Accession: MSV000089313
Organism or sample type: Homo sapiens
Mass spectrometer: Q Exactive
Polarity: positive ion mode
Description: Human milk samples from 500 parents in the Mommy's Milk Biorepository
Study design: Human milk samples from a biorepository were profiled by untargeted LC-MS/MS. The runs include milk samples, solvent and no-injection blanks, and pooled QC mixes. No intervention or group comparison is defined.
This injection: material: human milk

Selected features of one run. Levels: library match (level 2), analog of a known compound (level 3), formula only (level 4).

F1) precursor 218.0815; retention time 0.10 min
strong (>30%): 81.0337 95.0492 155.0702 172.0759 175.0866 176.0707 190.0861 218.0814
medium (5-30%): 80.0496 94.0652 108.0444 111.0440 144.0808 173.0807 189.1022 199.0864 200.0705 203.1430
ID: The ion is C12H12NO3+.
Fragment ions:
- m/z 218.0814 precursor
- m/z 200.0705 C12H10NO2+ (loss of H2O)
- m/z 190.0861 C11H12NO2+ (loss of CO)
- m/z 176.0707 C10H10NO2+ (loss of C2H2O)
- m/z 172.0759 C11H10NO+ (loss of CH2O2)
- m/z 144.0808 C10H10N+ (loss of C2H2O3)
- m/z 111.0440 C6H7O2+ (loss of C6H5NO)
- m/z 108.0444 C6H6NO+ (loss of C6H6O2)
- m/z 95.0492 C6H7O+ (loss of C6H5NO2)
- m/z 94.0652 C6H8N+ (loss of C6H4O3)
- m/z 81.0337 C5H5O+ (loss of C7H7NO2)
- m/z 80.0496 C5H6N+ (loss of C7H6O3)

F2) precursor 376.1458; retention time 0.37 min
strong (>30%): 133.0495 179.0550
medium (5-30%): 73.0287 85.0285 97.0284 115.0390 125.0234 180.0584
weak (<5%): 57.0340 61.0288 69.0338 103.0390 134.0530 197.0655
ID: [M+NH4]+ of Lactobionic acid (C12H22O12); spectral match. C(OC1OC(CO)C(O)C(O)C1O)(C(O)CO)C(O)C(O)C(=O)O Stereochemistry is not determined. Class: Fatty Acyls.
Fragment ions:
- m/z 197.0655 C6H13O7+ (loss of C6H13NO5)
- m/z 179.0550 C6H11O6+ (loss of C6H15NO6)
- m/z 133.0495 C5H9O4+
- m/z 125.0234 C6H5O3+
- m/z 115.0390 C5H7O3+
- m/z 103.0390 C4H7O3+
- m/z 97.0284 C5H5O2+
- m/z 85.0285 C4H5O2+
- m/z 73.0287 C3H5O2+
- m/z 69.0338 C4H5O+
- m/z 61.0288 C2H5O2+
- m/z 57.0340 C3H5O+

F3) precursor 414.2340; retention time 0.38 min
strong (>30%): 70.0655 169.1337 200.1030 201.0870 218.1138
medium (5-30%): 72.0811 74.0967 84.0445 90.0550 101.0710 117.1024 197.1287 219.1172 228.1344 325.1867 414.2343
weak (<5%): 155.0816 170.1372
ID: C18H32N5O6+; most likely C18H31N5O6 as [M+H]+. No structure assigned.
Fragment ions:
- m/z 414.2343 precursor
- m/z 325.1867 C15H25N4O4+ (loss of C3H7NO2)
- m/z 228.1344 C10H18N3O3+ (loss of C8H14N2O3)
- m/z 218.1138 C8H16N3O4+ (loss of C10H16N2O2)
- m/z 201.0870 C8H13N2O4+
- m/z 200.1030 C8H14N3O3+
- m/z 197.1287 C10H17N2O2+
- m/z 169.1337 C9H17N2O+
- m/z 155.0816 C7H11N2O2+
- m/z 117.1024 C5H13N2O+
- m/z 101.0710 C4H9N2O+
- m/z 90.0550 C3H8NO2+
- m/z 84.0445 C4H6NO+
- m/z 74.0967 C4H12N+
- m/z 72.0811 C4H10N+
- m/z 70.0655 C4H8N+
Ranked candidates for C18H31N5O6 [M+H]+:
- CC(NC(=O)C(CCC(N)=O)NC(=O)C(NC(=O)C1CCCN1)C(C)C)C(=O)O (in silico), p=0.22
- none of these, p=0.78

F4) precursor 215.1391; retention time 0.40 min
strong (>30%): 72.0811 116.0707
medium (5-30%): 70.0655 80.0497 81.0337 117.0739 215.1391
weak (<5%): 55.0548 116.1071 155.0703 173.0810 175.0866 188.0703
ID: C10H18N2O3, seen as [M+H]+. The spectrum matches Valylproline, CC(C)C(N)C(=O)N1CCCC1C(=O)O (MSI level 2). Compound class: Carboxylic acids and derivatives.
Fragment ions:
- m/z 215.1391 precursor
- m/z 116.0707 C5H10NO2+ (loss of C5H9NO)
- m/z 72.0811 C4H10N+ valine immonium
- m/z 70.0655 C4H8N+ pyrrolinium (proline/pyrrolidine immonium)
- m/z 55.0548 C4H7+ (loss of C6H12N2O3)

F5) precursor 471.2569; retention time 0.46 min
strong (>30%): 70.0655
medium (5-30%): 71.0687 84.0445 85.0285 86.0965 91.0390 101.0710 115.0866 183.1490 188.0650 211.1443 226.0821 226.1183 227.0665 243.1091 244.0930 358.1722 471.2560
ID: C20H35N6O7+; most likely C20H34N6O7 as [M+H]+. No structure assigned. Likely class: Polypeptides.
Fragment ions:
- m/z 471.2560 precursor
- m/z 358.1722 C14H24N5O6+ (loss of C6H11NO)
- m/z 244.0930 C9H14N3O5+
- m/z 243.1091 C9H15N4O4+
- m/z 227.0665 C9H11N2O5+
- m/z 226.1183 C10H16N3O3+
- m/z 226.0821 C9H12N3O4+
- m/z 211.1443 C11H19N2O2+
- m/z 183.1490 C10H19N2O+
- m/z 115.0866 C5H11N2O+
- m/z 101.0710 C4H9N2O+
- m/z 91.0390 C3H7O3+
- m/z 86.0965 C5H12N+
- m/z 85.0285 C4H5O2+
- m/z 84.0445 C4H6NO+
- m/z 70.0655 C4H8N+

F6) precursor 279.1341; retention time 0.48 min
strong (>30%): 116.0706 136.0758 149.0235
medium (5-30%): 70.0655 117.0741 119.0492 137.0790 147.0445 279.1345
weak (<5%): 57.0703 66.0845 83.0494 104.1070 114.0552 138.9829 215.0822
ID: Putatively tyrosyl-proline (C14H18N2O4, [M+H]+): NC(Cc1ccc(O)cc1)C(=O)N1CCCC1C(=O)O. (Organic acids and derivatives / Carboxylic acids and derivatives).
Fragment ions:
- m/z 279.1345 precursor
- m/z 149.0235 C8H5O3+ (loss of C6H14N2O)
- m/z 147.0445 C9H7O2+ (loss of C5H12N2O2)
- m/z 136.0758 C8H10NO+ tyrosine immonium
- m/z 119.0492 C8H7O+ (loss of C6H12N2O3)
- m/z 116.0706 C5H10NO2+ (loss of C9H9NO2)
- m/z 114.0552 C5H8NO2+ (loss of C9H11NO2)
- m/z 70.0655 C4H8N+ pyrrolinium (proline/pyrrolidine immonium)

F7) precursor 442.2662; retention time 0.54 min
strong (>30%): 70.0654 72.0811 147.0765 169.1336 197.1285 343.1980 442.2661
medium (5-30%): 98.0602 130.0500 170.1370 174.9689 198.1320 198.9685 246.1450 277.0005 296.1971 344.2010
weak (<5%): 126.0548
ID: C20H36N5O6+; most likely C20H35N5O6 as [M+H]+. No structure assigned. Likely class: Polypeptides.
Fragment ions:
- m/z 442.2661 precursor
- m/z 343.1980 C15H27N4O5+ (loss of C5H9NO)
- m/z 296.1971 C15H26N3O3+ (loss of C5H10N2O3)
- m/z 246.1450 C10H20N3O4+ (loss of C10H16N2O2)
- m/z 197.1285 C10H17N2O2+
- m/z 169.1336 C9H17N2O+
- m/z 147.0765 C5H11N2O3+
- m/z 130.0500 C5H8NO3+
- m/z 126.0548 C6H8NO2+
- m/z 98.0602 C5H8NO+
- m/z 72.0811 C4H10N+
- m/z 70.0654 C4H8N+
Ranked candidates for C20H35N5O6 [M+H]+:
- CC(C)C(N)C(=O)N1CCCC1C(=O)NC(C(=O)NC(CCC(N)=O)C(=O)O)C(C)C (in silico), p=0.20
- none of these, p=0.80

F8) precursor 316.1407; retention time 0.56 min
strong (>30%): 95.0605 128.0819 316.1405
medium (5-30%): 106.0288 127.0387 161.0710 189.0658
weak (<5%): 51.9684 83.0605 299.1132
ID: Best ion formula, uncertain: C15H18N5O3+.
Fragment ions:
- m/z 316.1405 precursor
- m/z 299.1132 C15H15N4O3+ (loss of NH3)
- m/z 189.0658 C10H9N2O2+ (loss of C5H9N3O)
- m/z 161.0710 C9H9N2O+ (loss of C6H9N3O2)
- m/z 128.0819 C5H10N3O+ (loss of C10H8N2O2)
- m/z 127.0387 C6H7O3+ (loss of C9H11N5)
- m/z 106.0288 C6H4NO+
- m/z 95.0605 C5H7N2+
- m/z 83.0605 C4H7N2+

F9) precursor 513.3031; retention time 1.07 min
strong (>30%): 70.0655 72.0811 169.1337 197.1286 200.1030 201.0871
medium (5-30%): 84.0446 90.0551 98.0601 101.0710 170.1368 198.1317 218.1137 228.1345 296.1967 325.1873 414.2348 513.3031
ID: C23H41N6O7+; most likely C23H40N6O7 as [M+H]+. No structure assigned. Likely class: Polypeptides.
Fragment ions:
- m/z 513.3031 precursor
- m/z 414.2348 C18H32N5O6+ (loss of C5H9NO)
- m/z 325.1873 C15H25N4O4+ (loss of C8H16N2O3)
- m/z 296.1967 C15H26N3O3+
- m/z 228.1345 C10H18N3O3+
- m/z 218.1137 C8H16N3O4+
- m/z 201.0871 C8H13N2O4+
- m/z 200.1030 C8H14N3O3+
- m/z 197.1286 C10H17N2O2+
- m/z 169.1337 C9H17N2O+
- m/z 101.0710 C4H9N2O+
- m/z 98.0601 C5H8NO+
- m/z 90.0551 C3H8NO2+
- m/z 84.0446 C4H6NO+
- m/z 72.0811 C4H10N+
- m/z 70.0655 C4H8N+
Ranked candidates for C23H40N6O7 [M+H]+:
- CC(NC(=O)C(CCC(N)=O)NC(=O)C(NC(=O)C1CCCN1C(=O)C(N)C(C)C)C(C)C)C(=O)O (in silico), p=0.18
- none of these, p=0.82

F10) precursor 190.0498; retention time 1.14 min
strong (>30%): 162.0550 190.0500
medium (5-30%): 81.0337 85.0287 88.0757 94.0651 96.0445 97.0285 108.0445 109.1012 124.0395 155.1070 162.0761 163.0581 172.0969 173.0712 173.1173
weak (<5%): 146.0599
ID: C10H8NO3+; most likely C10H7NO3 as [M+H]+. No structure assigned.
Fragment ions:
- m/z 190.0500 precursor
- m/z 162.0550 C9H8NO2+ (loss of CO)
- m/z 146.0599 C9H8NO+ (loss of CO2)
- m/z 124.0395 C6H6NO2+ (loss of C4H2O)
- m/z 108.0445 C6H6NO+ (loss of C4H2O2)
- m/z 97.0285 C5H5O2+ (loss of C5H3NO)
- m/z 85.0287 C4H5O2+ (loss of C6H3NO)
- m/z 81.0337 C5H5O+ (loss of C5H3NO2)
Ranked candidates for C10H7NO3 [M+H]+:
- Kynurenic acid, O=C(O)c1cc(=O)c2ccccc2[nH]1, p=0.26
- none of these, p=0.74

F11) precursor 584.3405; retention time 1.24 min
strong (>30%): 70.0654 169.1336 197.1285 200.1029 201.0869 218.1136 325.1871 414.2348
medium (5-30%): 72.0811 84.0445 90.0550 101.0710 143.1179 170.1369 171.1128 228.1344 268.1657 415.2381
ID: C26H46N7O8+; most likely C26H45N7O8 as [M+H]+. No structure assigned.
Fragment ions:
- m/z 414.2348 C18H32N5O6+ (loss of C8H14N2O2)
- m/z 325.1871 C15H25N4O4+
- m/z 268.1657 C13H22N3O3+
- m/z 228.1344 C10H18N3O3+
- m/z 218.1136 C8H16N3O4+
- m/z 201.0869 C8H13N2O4+
- m/z 200.1029 C8H14N3O3+
- m/z 197.1285 C10H17N2O2+
- m/z 171.1128 C8H15N2O2+
- m/z 169.1336 C9H17N2O+
- m/z 143.1179 C7H15N2O+
- m/z 101.0710 C4H9N2O+
- m/z 90.0550 C3H8NO2+
- m/z 84.0445 C4H6NO+
- m/z 72.0811 C4H10N+
- m/z 70.0654 C4H8N+

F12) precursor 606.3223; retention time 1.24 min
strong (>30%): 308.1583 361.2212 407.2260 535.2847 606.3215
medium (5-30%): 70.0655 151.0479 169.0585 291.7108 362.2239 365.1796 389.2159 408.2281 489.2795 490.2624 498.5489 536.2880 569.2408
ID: C26H45N7NaO8+; most likely C26H45N7O8 as [M+Na]+. No structure assigned. Another ion of the same compound would help confirm this.
Fragment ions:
- m/z 606.3215 precursor
- m/z 535.2847 C23H40N6NaO7+ (loss of C3H5NO)
- m/z 490.2624 C19H36N7O8+ (loss of C7H9Na)
- m/z 489.2795 C22H38N6NaO5+ (loss of C4H7NO3)
- m/z 365.1796 C15H26N4NaO5+
- m/z 308.1583 C13H23N3NaO4+
- m/z 169.0585 C5H10N2NaO3+
- m/z 151.0479 C5H8N2NaO2+
- m/z 70.0655 C4H8N+

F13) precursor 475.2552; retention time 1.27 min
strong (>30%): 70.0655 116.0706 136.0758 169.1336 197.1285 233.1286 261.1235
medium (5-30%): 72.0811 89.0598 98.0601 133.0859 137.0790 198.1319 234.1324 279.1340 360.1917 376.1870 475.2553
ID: C24H35N4O6+; most likely C24H34N4O6 as [M+H]+. No structure assigned. Likely class: Polypeptides.
Fragment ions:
- m/z 475.2553 precursor
- m/z 376.1870 C19H26N3O5+ (loss of C5H9NO)
- m/z 360.1917 C19H26N3O4+ (loss of C5H9NO2)
- m/z 279.1340 C14H19N2O4+ (loss of C10H16N2O2)
- m/z 261.1235 C14H17N2O3+
- m/z 233.1286 C13H17N2O2+
- m/z 197.1285 C10H17N2O2+
- m/z 169.1336 C9H17N2O+
- m/z 136.0758 C8H10NO+
- m/z 116.0706 C5H10NO2+
- m/z 98.0601 C5H8NO+
- m/z 72.0811 C4H10N+
- m/z 70.0655 C4H8N+
Ranked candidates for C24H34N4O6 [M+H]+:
- CC(C)C(N)C(=O)N1CCCC1C(=O)NC(Cc1ccc(O)cc1)C(=O)N1CCCC1C(=O)O (in silico), p=0.22
- none of these, p=0.78

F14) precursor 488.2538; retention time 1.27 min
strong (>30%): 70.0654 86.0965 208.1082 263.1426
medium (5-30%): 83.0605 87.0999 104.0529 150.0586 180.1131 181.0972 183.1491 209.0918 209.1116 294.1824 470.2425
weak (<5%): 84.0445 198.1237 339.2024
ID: C21H38N5O6S+; most likely C21H37N5O6S as [M+H]+. No structure assigned. Likely class: Polypeptides.
Fragment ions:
- m/z 470.2425 C21H36N5O5S+ (loss of H2O)
- m/z 339.2024 C16H27N4O4+ (loss of C5H11NO2S)
- m/z 209.0918 C10H13N2O3+
- m/z 208.1082 C10H14N3O2+
- m/z 183.1491 C10H19N2O+
- m/z 181.0972 C9H13N2O2+
- m/z 180.1131 C9H14N3O+
- m/z 150.0586 C5H12NO2S+
- m/z 104.0529 C4H10NS+
- m/z 86.0965 C5H12N+
- m/z 84.0445 C4H6NO+
- m/z 83.0605 C4H7N2+
- m/z 70.0654 C4H8N+
Ranked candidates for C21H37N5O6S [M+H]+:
- CSCCC(NC(=O)C(CC(C)C)NC(=O)C1CCCN1C(=O)C(N)CCC(N)=O)C(=O)O (in silico), p=0.15
- none of these, p=0.85

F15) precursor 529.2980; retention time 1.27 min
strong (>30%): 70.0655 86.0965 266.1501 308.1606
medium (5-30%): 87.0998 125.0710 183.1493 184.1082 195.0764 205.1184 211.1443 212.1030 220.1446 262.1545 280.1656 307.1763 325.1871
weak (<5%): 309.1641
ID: C23H41N6O8+; most likely C23H40N6O8 as [M+H]+. No structure assigned. Likely class: Polypeptides.
Fragment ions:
- m/z 325.1871 C15H25N4O4+
- m/z 308.1606 C15H22N3O4+
- m/z 307.1763 C15H23N4O3+
- m/z 280.1656 C14H22N3O3+
- m/z 266.1501 C13H20N3O3+
- m/z 262.1545 C14H20N3O2+
- m/z 220.1446 C12H18N3O+
- m/z 212.1030 C9H14N3O3+
- m/z 211.1443 C11H19N2O2+
- m/z 205.1184 C8H17N2O4+
- m/z 195.0764 C9H11N2O3+
- m/z 184.1082 C8H14N3O2+
- m/z 183.1493 C10H19N2O+
- m/z 125.0710 C6H9N2O+
- m/z 86.0965 C5H12N+
- m/z 70.0655 C4H8N+
Ranked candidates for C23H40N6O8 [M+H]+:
- CCC(C)C(NC(=O)C1CCCN1C(=O)C(N)CC(N)=O)C(=O)NC(CO)C(=O)NC(C(=O)O)C(C)C (in silico), p=0.10
- none of these, p=0.90

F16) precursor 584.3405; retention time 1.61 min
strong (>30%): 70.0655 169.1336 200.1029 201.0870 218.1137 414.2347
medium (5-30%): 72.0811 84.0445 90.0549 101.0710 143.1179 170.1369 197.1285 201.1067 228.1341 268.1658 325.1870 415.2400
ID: C26H46N7O8+; most likely C26H45N7O8 as [M+H]+. No structure assigned.
Fragment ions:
- m/z 414.2347 C18H32N5O6+ (loss of C8H14N2O2)
- m/z 325.1870 C15H25N4O4+
- m/z 268.1658 C13H22N3O3+
- m/z 228.1341 C10H18N3O3+
- m/z 218.1137 C8H16N3O4+
- m/z 201.0870 C8H13N2O4+
- m/z 200.1029 C8H14N3O3+
- m/z 197.1285 C10H17N2O2+
- m/z 169.1336 C9H17N2O+
- m/z 143.1179 C7H15N2O+
- m/z 101.0710 C4H9N2O+
- m/z 90.0549 C3H8NO2+
- m/z 84.0445 C4H6NO+
- m/z 72.0811 C4H10N+
- m/z 70.0655 C4H8N+

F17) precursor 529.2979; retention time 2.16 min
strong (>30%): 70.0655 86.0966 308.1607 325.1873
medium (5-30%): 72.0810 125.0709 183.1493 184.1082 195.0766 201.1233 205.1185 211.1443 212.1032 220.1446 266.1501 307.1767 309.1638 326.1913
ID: C23H41N6O8+; most likely C23H40N6O8 as [M+H]+. No structure assigned. Likely class: Polypeptides.
Fragment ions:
- m/z 325.1873 C15H25N4O4+
- m/z 308.1607 C15H22N3O4+
- m/z 307.1767 C15H23N4O3+
- m/z 266.1501 C13H20N3O3+
- m/z 220.1446 C12H18N3O+
- m/z 212.1032 C9H14N3O3+
- m/z 211.1443 C11H19N2O2+
- m/z 205.1185 C8H17N2O4+
- m/z 201.1233 C9H17N2O3+
- m/z 195.0766 C9H11N2O3+
- m/z 184.1082 C8H14N3O2+
- m/z 183.1493 C10H19N2O+
- m/z 125.0709 C6H9N2O+
- m/z 86.0966 C5H12N+
- m/z 72.0810 C4H10N+
- m/z 70.0655 C4H8N+
Ranked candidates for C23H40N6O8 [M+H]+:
- CCC(C)C(NC(=O)C1CCCN1C(=O)C(N)CC(N)=O)C(=O)NC(CO)C(=O)NC(C(=O)O)C(C)C (in silico), p=0.10
- none of these, p=0.90

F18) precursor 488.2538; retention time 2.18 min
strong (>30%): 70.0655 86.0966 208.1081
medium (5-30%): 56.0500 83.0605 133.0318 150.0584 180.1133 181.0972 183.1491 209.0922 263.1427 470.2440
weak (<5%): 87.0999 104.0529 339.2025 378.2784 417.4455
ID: C21H38N5O6S+; most likely C21H37N5O6S as [M+H]+. No structure assigned. Likely class: Polypeptides.
Fragment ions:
- m/z 470.2440 C21H36N5O5S+ (loss of H2O)
- m/z 339.2025 C16H27N4O4+ (loss of C5H11NO2S)
- m/z 209.0922 C10H13N2O3+
- m/z 208.1081 C10H14N3O2+
- m/z 183.1491 C10H19N2O+
- m/z 181.0972 C9H13N2O2+
- m/z 180.1133 C9H14N3O+
- m/z 150.0584 C5H12NO2S+
- m/z 133.0318 C5H9O2S+
- m/z 86.0966 C5H12N+
- m/z 83.0605 C4H7N2+
- m/z 70.0655 C4H8N+
- m/z 56.0500 C3H6N+
Ranked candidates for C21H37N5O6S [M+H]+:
- CSCCC(NC(=O)C(CC(C)C)NC(=O)C1CCCN1C(=O)C(N)CCC(N)=O)C(=O)O (in silico), p=0.15
- none of these, p=0.85

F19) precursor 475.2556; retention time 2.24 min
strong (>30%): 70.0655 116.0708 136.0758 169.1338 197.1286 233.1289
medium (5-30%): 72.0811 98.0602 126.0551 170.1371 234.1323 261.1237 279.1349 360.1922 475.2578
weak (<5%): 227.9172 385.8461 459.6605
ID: C24H35N4O6+; most likely C24H34N4O6 as [M+H]+. No structure assigned. Likely class: Polypeptides.
Fragment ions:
- m/z 475.2578 precursor
- m/z 360.1922 C19H26N3O4+ (loss of C5H9NO2)
- m/z 279.1349 C14H19N2O4+ (loss of C10H16N2O2)
- m/z 261.1237 C14H17N2O3+
- m/z 233.1289 C13H17N2O2+
- m/z 197.1286 C10H17N2O2+
- m/z 169.1338 C9H17N2O+
- m/z 136.0758 C8H10NO+
- m/z 126.0551 C6H8NO2+
- m/z 116.0708 C5H10NO2+
- m/z 98.0602 C5H8NO+
- m/z 72.0811 C4H10N+
- m/z 70.0655 C4H8N+
Ranked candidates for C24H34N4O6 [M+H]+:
- CC(C)C(N)C(=O)N1CCCC1C(=O)NC(Cc1ccc(O)cc1)C(=O)N1CCCC1C(=O)O (in silico), p=0.22
- none of these, p=0.78

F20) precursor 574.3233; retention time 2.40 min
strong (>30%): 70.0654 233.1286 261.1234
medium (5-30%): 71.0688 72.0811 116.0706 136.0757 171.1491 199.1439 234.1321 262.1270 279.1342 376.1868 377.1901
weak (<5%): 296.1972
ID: C29H44N5O7+; most likely C29H43N5O7 as [M+H]+. No structure assigned. Likely class: Polypeptides.
Fragment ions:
- m/z 376.1868 C19H26N3O5+ (loss of C10H18N2O2)
- m/z 279.1342 C14H19N2O4+
- m/z 261.1234 C14H17N2O3+
- m/z 233.1286 C13H17N2O2+
- m/z 199.1439 C10H19N2O2+
- m/z 171.1491 C9H19N2O+
- m/z 136.0757 C8H10NO+
- m/z 116.0706 C5H10NO2+
- m/z 72.0811 C4H10N+
- m/z 70.0654 C4H8N+
Ranked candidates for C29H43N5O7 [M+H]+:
- CC(C)C(N)C(=O)NC(C(=O)N1CCCC1C(=O)NC(Cc1ccc(O)cc1)C(=O)N1CCCC1C(=O)O)C(C)C (in silico), p=0.16
- none of these, p=0.84

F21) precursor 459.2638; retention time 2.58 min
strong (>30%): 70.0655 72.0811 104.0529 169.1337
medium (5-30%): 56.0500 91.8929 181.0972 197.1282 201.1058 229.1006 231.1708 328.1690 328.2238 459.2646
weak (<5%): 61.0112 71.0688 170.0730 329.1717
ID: C21H39N4O5S+; most likely C21H38N4O5S as [M+H]+. No structure assigned. Likely class: Carboxylic acids and derivatives.
Fragment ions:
- m/z 459.2646 precursor
- m/z 328.2238 C16H30N3O4+ (loss of C5H9NOS)
- m/z 328.1690 C15H26N3O3S+ (loss of C6H13NO2)
- m/z 231.1708 C11H23N2O3+
- m/z 201.1058 C9H17N2OS+
- m/z 197.1282 C10H17N2O2+
- m/z 181.0972 C9H13N2O2+
- m/z 169.1337 C9H17N2O+
- m/z 104.0529 C4H10NS+
- m/z 72.0811 C4H10N+
- m/z 70.0655 C4H8N+
- m/z 61.0112 C2H5S+
- m/z 56.0500 C3H6N+

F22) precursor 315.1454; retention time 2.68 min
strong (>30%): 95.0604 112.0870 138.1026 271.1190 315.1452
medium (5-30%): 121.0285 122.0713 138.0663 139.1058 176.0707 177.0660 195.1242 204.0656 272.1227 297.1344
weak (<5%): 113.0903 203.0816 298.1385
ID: C16H19N4O3+; most likely C16H18N4O3 as [M+H]+. No structure assigned.
Fragment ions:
- m/z 315.1452 precursor
- m/z 297.1344 C16H17N4O2+ (loss of H2O)
- m/z 271.1190 C14H15N4O2+ (loss of C2H4O)
- m/z 204.0656 C11H10NO3+ (loss of C5H9N3)
- m/z 195.1242 C9H15N4O+ (loss of C7H4O2)
- m/z 177.0660 C9H9N2O2+ (loss of C7H10N2O)
- m/z 176.0707 C10H10NO2+ (loss of C6H9N3O)
- m/z 138.1026 C7H12N3+ (loss of C9H7NO3)
- m/z 138.0663 C6H8N3O+ (loss of C10H11NO2)
- m/z 122.0713 C6H8N3+ (loss of C10H11NO3)
- m/z 121.0285 C7H5O2+ (loss of C9H14N4O)
- m/z 112.0870 C5H10N3+
- m/z 95.0604 C5H7N2+
Ranked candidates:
- CC1OC(c2ccccc2O)=NC1C(=O)NCCc1c[nH]cn1 as [M+H]+, p=0.41
- CC(O)C(NC(=O)c1ccccc1O)C(=O)NCCc1cnc[nH]1 as [M+H-H2O]+, p=0.30
- none of these, p=0.29

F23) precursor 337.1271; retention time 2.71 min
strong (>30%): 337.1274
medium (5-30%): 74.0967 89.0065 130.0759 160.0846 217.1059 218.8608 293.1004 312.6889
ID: The ion is C16H18N4NaO3+. Another ion of the same compound would help confirm this.
Fragment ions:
- m/z 337.1274 precursor
- m/z 293.1004 C14H14N4NaO2+ (loss of C2H4O)
- m/z 217.1059 C9H14N4NaO+ (loss of C7H4O2)
- m/z 160.0846 C7H11N3Na+ (loss of C9H7NO3)
- m/z 74.0967 C4H12N+

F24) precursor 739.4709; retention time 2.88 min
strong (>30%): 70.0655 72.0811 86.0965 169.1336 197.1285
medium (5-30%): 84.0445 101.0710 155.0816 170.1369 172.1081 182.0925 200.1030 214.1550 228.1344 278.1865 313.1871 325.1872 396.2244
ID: C35H63N8O9+; most likely C35H62N8O9 as [M+H]+. No structure assigned. Likely class: Carboxylic acids and derivatives.
Fragment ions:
- m/z 396.2244 C18H30N5O5+
- m/z 325.1872 C15H25N4O4+
- m/z 313.1871 C14H25N4O4+
- m/z 278.1865 C15H24N3O2+
- m/z 228.1344 C10H18N3O3+
- m/z 214.1550 C10H20N3O2+
- m/z 200.1030 C8H14N3O3+
- m/z 197.1285 C10H17N2O2+
- m/z 182.0925 C8H12N3O2+
- m/z 172.1081 C7H14N3O2+
- m/z 169.1336 C9H17N2O+
- m/z 155.0816 C7H11N2O2+
- m/z 101.0710 C4H9N2O+
- m/z 86.0965 C5H12N+
- m/z 84.0445 C4H6NO+
- m/z 72.0811 C4H10N+
- m/z 70.0655 C4H8N+

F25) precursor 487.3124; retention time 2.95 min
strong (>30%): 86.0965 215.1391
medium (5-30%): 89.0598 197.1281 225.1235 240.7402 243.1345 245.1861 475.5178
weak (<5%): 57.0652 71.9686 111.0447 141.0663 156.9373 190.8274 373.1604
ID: C23H43N4O7+; most likely C23H42N4O7 as [M+H]+. No structure assigned.
Fragment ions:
- m/z 245.1861 C12H25N2O3+
- m/z 243.1345 C11H19N2O4+
- m/z 225.1235 C11H17N2O3+
- m/z 215.1391 C10H19N2O3+
- m/z 197.1281 C10H17N2O2+
- m/z 141.0663 C6H9N2O2+
- m/z 111.0447 C6H7O2+
- m/z 89.0598 C4H9O2+
- m/z 86.0965 C5H12N+
Ranked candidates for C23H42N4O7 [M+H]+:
- CCC(C)C(N)C(=O)NC(CCC(=O)O)C(=O)NC(C(=O)NC(CC(C)C)C(=O)O)C(C)CC (in silico), p=0.06
- CCC(C)C(N)C(=O)NC(CCC(=O)O)C(=O)NC(C(=O)NC(C(=O)O)C(C)CC)C(C)CC (in silico), p=0.05
- none of these, p=0.89

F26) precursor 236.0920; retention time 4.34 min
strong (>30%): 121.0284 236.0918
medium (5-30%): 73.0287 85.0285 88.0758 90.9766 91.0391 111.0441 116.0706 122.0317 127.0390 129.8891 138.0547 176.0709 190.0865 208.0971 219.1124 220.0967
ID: The ion is C12H14NO4+.
Fragment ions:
- m/z 236.0918 precursor
- m/z 208.0971 C11H14NO3+ (loss of CO)
- m/z 190.0865 C11H12NO2+ (loss of CH2O2)
- m/z 176.0709 C10H10NO2+ (loss of C2H4O2)
- m/z 138.0547 C7H8NO2+ (loss of C5H6O2)
- m/z 127.0390 C6H7O3+ (loss of C6H7NO)
- m/z 121.0284 C7H5O2+ (loss of C5H9NO2)
- m/z 116.0706 C5H10NO2+ (loss of C7H4O2)
- m/z 111.0441 C6H7O2+ (loss of C6H7NO2)
- m/z 91.0391 C3H7O3+ (loss of C9H7NO)
- m/z 88.0758 C4H10NO+ (loss of C8H4O3)
- m/z 85.0285 C4H5O2+ (loss of C8H9NO2)
- m/z 73.0287 C3H5O2+ (loss of C9H9NO2)

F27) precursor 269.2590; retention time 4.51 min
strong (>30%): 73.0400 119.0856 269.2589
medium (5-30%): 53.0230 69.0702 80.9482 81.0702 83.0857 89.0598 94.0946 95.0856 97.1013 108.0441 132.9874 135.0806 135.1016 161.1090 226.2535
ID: The ion is C16H33N2O+.
Fragment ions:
- m/z 269.2589 precursor
- m/z 226.2535 C15H32N+ (loss of HNCO)
- m/z 135.0806 C9H11O+ (loss of C7H22N2)
- m/z 119.0856 C9H11+ (loss of C7H22N2O)
- m/z 97.1013 C7H13+ (loss of C9H20N2O)
- m/z 95.0856 C7H11+ (loss of C9H22N2O)
- m/z 83.0857 C6H11+ (loss of C10H22N2O)
- m/z 81.0702 C6H9+ (loss of C10H24N2O)
- m/z 73.0400 C2H5N2O+ (loss of C14H28)
- m/z 69.0702 C5H9+

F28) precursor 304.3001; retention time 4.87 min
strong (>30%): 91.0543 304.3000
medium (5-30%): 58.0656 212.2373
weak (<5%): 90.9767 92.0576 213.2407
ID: The ion is C21H38N+. Likely class: Benzene and substituted derivatives.
Fragment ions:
- m/z 304.3000 precursor
- m/z 212.2373 C14H30N+ (loss of C7H8)
- m/z 91.0543 C7H7+
- m/z 58.0656 C3H8N+

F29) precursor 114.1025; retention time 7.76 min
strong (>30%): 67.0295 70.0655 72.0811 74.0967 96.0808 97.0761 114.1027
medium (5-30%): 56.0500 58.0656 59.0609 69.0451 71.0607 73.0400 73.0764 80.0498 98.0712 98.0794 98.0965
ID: The ion is C5H12N3+.
Fragment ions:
- m/z 114.1027 precursor
- m/z 98.0712 C4H8N3+ (loss of CH4)
- m/z 97.0761 C5H9N2+ (loss of NH3)
- m/z 74.0967 C4H12N+ (loss of CN2)
- m/z 73.0764 C3H9N2+ (loss of C2H3N)
- m/z 72.0811 C4H10N+ (loss of CH2N2)
- m/z 71.0607 C3H7N2+ (loss of C2H5N)
- m/z 70.0655 C4H8N+ (loss of CH4N2)
- m/z 69.0451 C3H5N2+ (loss of C2H7N)
- m/z 59.0609 C2H7N2+ (loss of C3H5N)
- m/z 58.0656 C3H8N+ (loss of C2H4N2)
- m/z 56.0500 C3H6N+ (loss of C2H6N2)
